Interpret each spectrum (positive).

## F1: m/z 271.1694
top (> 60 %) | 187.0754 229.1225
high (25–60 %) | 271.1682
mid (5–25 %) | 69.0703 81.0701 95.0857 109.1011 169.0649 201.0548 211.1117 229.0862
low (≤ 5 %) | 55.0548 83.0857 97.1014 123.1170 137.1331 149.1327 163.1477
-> C18H23O2+; most likely C18H22O2 as [M+H]+. No structure assigned. Elutes at 364 s.
Possible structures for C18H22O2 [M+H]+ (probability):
- Tetrahydromagnolol, CCCc1ccc(O)c(-c2cc(CCC)ccc2O)c1, p=10%
- 2-(2-hydroxy-4-propan-2-ylphenyl)-5-propan-2-ylphenol, CC(C)c1ccc(-c2ccc(C(C)C)cc2O)c(O)c1, p=9%
- 4-(4-hydroxyphenyl)-2,6-di(propan-2-yl)phenol, CC(C)c1cc(-c2ccc(O)cc2)cc(C(C)C)c1O, p=8%
- 4-(4-hydroxy-3-propan-2-ylphenyl)-2-propan-2-ylphenol, CC(C)c1cc(-c2ccc(O)c(C(C)C)c2)ccc1O, p=5%
- 4-(4-hydroxy-2-propan-2-ylphenyl)-3-propan-2-ylphenol, CC(C)c1cc(O)ccc1-c1ccc(O)cc1C(C)C, p=4%
- none of these, p=64%

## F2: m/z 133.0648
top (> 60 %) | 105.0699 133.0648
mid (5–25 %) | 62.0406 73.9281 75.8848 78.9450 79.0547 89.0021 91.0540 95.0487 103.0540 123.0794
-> Ion formula C9H9O+; adduct and structure open. Elutes at 383 s.

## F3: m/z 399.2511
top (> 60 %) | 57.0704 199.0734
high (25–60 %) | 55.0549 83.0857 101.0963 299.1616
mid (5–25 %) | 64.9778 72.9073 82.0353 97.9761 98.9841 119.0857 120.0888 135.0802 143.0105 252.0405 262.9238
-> Tri(butoxyethyl)phosphate, CCCCOCCOP(=O)(OCCOCCCC)OCCOCCCC; C18H39O7P, [M+H]+. No standard was run. Class: Organic phosphoric acids and derivatives. Elutes at 395 s.
Possible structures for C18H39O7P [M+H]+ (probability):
- Tri(butoxyethyl)phosphate, CCCCOCCOP(=O)(OCCOCCCC)OCCOCCCC, p=95%
- none of these, p=5%

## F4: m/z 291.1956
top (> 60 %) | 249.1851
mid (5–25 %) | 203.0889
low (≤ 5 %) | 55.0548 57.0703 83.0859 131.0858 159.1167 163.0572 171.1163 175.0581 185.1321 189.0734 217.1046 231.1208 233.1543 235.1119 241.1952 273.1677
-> Ion formula C18H27O3+; adduct and structure open. Elutes at 365 s.

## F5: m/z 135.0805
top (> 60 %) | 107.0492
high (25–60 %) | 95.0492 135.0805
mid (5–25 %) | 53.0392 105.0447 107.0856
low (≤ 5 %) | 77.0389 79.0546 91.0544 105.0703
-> Ion formula C9H11O+; adduct and structure open. Elutes at 445 s.

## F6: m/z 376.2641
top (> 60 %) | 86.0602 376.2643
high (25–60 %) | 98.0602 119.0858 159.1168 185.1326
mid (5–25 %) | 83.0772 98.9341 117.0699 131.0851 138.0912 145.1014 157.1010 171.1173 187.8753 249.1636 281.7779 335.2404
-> Best ion formula, uncertain: C26H34NO+. Elutes at 437 s.

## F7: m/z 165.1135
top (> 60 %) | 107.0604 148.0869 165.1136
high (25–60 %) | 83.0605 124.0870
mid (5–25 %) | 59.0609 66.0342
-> Ion formula C8H13N4+; adduct and structure open. Elutes at 709 s.

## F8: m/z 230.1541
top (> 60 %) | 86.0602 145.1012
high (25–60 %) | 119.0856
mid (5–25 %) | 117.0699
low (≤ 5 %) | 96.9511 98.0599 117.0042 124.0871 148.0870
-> Assigned ions: 145.1012 C11H13+, 119.0856 C9H11+, 117.0699 C9H9+, 86.0602 C4H8NO+. Ion formula C15H20NO+; adduct and structure open. Elutes at 443 s.

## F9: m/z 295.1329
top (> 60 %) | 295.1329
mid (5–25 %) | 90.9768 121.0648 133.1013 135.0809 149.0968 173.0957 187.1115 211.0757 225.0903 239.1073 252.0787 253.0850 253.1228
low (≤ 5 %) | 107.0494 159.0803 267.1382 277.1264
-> Ion formula C19H19O3+; adduct and structure open. Elutes at 357 s.

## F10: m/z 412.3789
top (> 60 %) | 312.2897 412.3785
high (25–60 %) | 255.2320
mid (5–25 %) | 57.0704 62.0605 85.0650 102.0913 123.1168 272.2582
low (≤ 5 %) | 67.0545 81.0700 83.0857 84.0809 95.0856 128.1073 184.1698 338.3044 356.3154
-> C25H50NO3+; most likely C25H49NO3 as [M+H]+. No structure assigned. Class: Fatty Acyls. Elutes at 393 s.
Possible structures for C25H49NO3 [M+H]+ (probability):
- CCCCCCCCCCCCCC(=O)OCCN1C(C)(C)CC(O)CC1(C)C (in silico), p=18%
- none of these, p=82%

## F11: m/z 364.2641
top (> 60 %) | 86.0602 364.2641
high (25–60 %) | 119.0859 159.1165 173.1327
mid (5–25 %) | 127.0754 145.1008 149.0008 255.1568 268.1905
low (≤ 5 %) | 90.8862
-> Ion formula C25H34NO+; adduct and structure open. Elutes at 439 s.

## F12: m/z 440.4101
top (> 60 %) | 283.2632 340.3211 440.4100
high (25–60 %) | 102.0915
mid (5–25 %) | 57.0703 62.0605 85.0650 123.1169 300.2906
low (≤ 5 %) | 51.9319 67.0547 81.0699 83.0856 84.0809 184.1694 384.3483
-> C27H54NO3+; most likely C27H53NO3 as [M+H]+. No structure assigned. Class: Fatty Acyls. Elutes at 436 s.
Possible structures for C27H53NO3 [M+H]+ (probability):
- CCCCCCCCCCCCCCCC(=O)OCCN1C(C)(C)CC(O)CC1(C)C (in silico), p=20%
- none of these, p=80%

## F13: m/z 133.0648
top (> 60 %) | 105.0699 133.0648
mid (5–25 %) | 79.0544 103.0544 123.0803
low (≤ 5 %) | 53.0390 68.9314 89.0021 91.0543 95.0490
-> Fragments: 105.0699 C8H9+, 103.0544 C8H7+, 79.0544 C6H7+. Ion formula C9H9O+; adduct and structure open. Class: Benzene and substituted derivatives. Elutes at 356 s.

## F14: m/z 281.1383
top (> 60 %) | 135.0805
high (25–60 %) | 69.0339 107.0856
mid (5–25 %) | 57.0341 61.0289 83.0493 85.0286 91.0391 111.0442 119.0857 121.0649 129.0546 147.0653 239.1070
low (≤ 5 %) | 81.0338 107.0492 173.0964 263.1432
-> Fragments: 135.0805 C9H11O+, 107.0856 C8H11+. Ion formula C15H21O5+; adduct and structure open. Elutes at 335 s.
Possible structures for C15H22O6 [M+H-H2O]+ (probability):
- Cc1ccc(C2OC(CO)C(O)C(C(O)CO)O2)cc1C, p=27%
- Cc1ccc(C2OCC(O)C(C(O)C(O)CO)O2)cc1C, p=9%
- Cc1ccc(C2OCC(O)C(C(O)C(O)CO)O2)c(C)c1, p=7%
- none of these, p=57%

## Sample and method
Source given for the study: environmental samples
MS platform: Q Exactive
Method: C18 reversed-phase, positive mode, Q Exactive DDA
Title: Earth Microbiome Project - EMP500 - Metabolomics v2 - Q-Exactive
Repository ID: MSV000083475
